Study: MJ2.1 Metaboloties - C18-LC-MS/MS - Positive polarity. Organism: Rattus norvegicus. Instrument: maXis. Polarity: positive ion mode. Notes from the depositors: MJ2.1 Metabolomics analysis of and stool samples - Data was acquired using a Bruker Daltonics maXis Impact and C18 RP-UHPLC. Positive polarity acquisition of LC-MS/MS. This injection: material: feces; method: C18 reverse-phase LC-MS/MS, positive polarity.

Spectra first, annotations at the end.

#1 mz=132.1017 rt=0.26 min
[69.070, 107] C5H9+ loss of CH5NO2 | [70.065, 156] C4H8N+ loss of C2H6O2 | [72.045, 174] C3H6NO+ loss of C3H8O | [86.096, 999] C5H12N+ loss of CH2O2 | [87.044, 93] C4H7O2+ loss of C2H7N | [90.055, 167] C3H8NO2+ loss of C3H6
[96.081, 128] C6H10N+ loss of 2 H2O | [114.091, 180] C6H12NO+ loss of H2O | [115.087, 91] | [132.102, 896] C6H14NO2+ (precursor)
#2 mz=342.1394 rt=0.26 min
[69.034, 123] C4H5O+ | [85.028, 999] C4H5O2+ | [97.028, 302] C5H5O2+ | [103.039, 64] C4H7O3+ | [109.028, 97] C6H5O2+ | [127.039, 396] C6H7O3+
[144.065, 91] | [145.049, 462] C6H9O4+ | [162.076, 202] C6H12NO4+ | [163.060, 82] C6H11O5+
#3 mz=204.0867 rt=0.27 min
[72.081, 307] C4H10N+ | [84.044, 357] C4H6NO+ | [84.081, 522] C5H10N+ | [111.020, 237] | [126.055, 562] C6H8NO2+ loss of C2H6O3 | [138.055, 999] C7H8NO2+ loss of CH6O3
[144.065, 369] C6H10NO3+ loss of C2H4O2 | [183.041, 733] | [186.076, 238] C8H12NO4+ loss of H2O | [192.046, 613]
#4 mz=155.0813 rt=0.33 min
[72.937, 32] | [95.060, 481] C5H7N2+ loss of C2H4O2 | [109.076, 70] C6H9N2+ loss of CH2O2 | [110.071, 65] | [113.964, 56] | [131.974, 41]
[137.071, 999] C7H9N2O+ loss of H2O | [138.075, 44] | [147.031, 33] | [155.081, 346] C7H11N2O2+ (precursor)
#5 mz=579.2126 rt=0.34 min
[69.034, 450] C4H5O+ | [85.028, 504] C4H5O2+ | [109.028, 260] C6H5O2+ | [111.044, 253] C6H7O2+ | [127.039, 999] C6H7O3+ | [129.054, 407] C6H9O3+
[165.055, 336] C9H9O3+ | [165.076, 282] C6H13O5+ | [182.081, 407] | [183.086, 760] C6H15O6+
#6 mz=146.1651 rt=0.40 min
[58.066, 54] C3H8N+ loss of C4H12N2 | [72.081, 999] C4H10N+ from *CCCCN | [75.092, 74] C3H11N2+ loss of C4H9N | [84.081, 355] | [86.060, 123] | [87.044, 62]
[112.112, 258] | [129.139, 153] C7H17N2+ loss of NH3 | [130.086, 92] | [146.165, 136] C7H20N3+ (precursor)
#7 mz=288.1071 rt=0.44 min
[70.065, 459] C4H8N+ | [72.081, 999] C4H10N+ | [86.096, 232] C5H12N+ | [112.050, 322] | [136.062, 217] | [171.065, 362] C8H11O4+
[171.149, 571] | [175.119, 405] | [199.060, 662] C9H11O5+ loss of C3H7NO2 | [199.144, 217]
#8 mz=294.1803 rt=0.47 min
[84.081, 999] C5H10N+ | [86.096, 127] C5H12N+ | [112.050, 116] C4H6N3O+ | [120.081, 132] C8H10N+ | [129.102, 254] C6H13N2O+ | [138.055, 131] C7H8NO2+
[147.113, 110] C6H15N2O2+ | [276.144, 148] | [277.154, 114] C15H21N2O3+ loss of NH3 | [294.180, 166] C15H24N3O3+ (precursor)

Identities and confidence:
1 (132.1017): C6H14NO2+; most likely C6H13NO2 as [M+H]+. No structure assigned.
Candidates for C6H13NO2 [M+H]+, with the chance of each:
  0.17 Leucine, CC(C)CC(N)C(=O)O
  0.04 Isoleucine, CCC(C)C(N)C(=O)O
  0.03 1-hydroxy-3-methyl-1-(methylamino)butan-2-one, CNC(O)C(=O)C(C)C
  0.76 something else
2 (342.1394): The ion is C12H24NO10+.
3 (204.0867): The ion is C8H14NO5+. Estimated probability 1.00.
Candidates, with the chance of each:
  0.10 N-acetylglucosamine, CC(=O)NC1C(O)OC(CO)C(O)C1O as [M+H-H2O]+
  0.05 CC1=NC2C(O1)OC(CO)C(O)C2O as [M+H]+
  0.03 CC(=O)NC1C(O)C(O)OC(CO)C1O as [M+H-H2O]+
  0.82 something else
4 (155.0813): C7H11N2O2+; most likely C7H10N2O2 as [M+H]+. No structure assigned. Estimated probability 0.98.
5 (579.2126): C21H39O18+; most likely C21H38O18 as [M+H]+. No structure assigned.
6 (146.1651): Neutral formula C7H19N3 ([M+H]+); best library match spermidine, SMILES NCCCCNCCCN. Class: Organonitrogen compounds.
7 (288.1071): C12H18NO7+; most likely C12H17NO7 as [M+H]+. No structure assigned. Likely class: Carboxylic acids and derivatives.
8 (294.1803): The ion is C15H24N3O3+. Likely class: Carboxylic acids and derivatives.
